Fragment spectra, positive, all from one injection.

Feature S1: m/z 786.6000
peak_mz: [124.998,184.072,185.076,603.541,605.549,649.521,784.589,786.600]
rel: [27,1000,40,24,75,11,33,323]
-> Fragments are those of a phosphatidylcholine. Mass fits PC 36:2, C44H84NO8P, as [M+H]+. Elutes at 595 s.

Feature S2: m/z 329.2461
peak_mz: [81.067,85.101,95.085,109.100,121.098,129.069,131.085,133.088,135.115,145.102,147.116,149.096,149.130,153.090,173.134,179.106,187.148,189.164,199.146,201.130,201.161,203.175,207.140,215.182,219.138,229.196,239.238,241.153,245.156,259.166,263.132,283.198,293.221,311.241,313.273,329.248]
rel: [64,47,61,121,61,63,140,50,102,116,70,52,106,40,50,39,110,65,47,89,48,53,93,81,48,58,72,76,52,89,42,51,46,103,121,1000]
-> The ion is C22H33O2+. Elutes at 616 s.

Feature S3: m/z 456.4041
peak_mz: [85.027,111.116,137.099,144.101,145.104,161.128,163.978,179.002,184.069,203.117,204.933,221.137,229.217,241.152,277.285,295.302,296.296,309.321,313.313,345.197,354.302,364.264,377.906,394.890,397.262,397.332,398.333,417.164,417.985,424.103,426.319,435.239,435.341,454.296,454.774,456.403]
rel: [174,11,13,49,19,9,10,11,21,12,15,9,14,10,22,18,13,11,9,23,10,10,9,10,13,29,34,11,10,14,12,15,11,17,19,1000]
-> CAR 20:0, C27H53NO4, [M+H]+; acylcarnitine by its class-specific fragments. Branching and the place of the chain on the backbone are not determined. Elutes at 623 s.

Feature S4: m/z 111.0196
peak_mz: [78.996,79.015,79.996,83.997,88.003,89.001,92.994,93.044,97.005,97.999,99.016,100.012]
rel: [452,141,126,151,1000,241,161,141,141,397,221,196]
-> No annotation. Elutes at 624 s.

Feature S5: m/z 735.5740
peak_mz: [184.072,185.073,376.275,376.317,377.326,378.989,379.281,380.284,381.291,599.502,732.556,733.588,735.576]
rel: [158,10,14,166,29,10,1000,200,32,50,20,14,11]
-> The ion is C42H80NaO8+. Elutes at 628 s.

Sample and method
Source: Mus musculus
Acquired on: Bruker impact HD (Q-TOF)
Study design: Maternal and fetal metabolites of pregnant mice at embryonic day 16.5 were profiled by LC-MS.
Sample metadata: time: embryonic day 16.5
Data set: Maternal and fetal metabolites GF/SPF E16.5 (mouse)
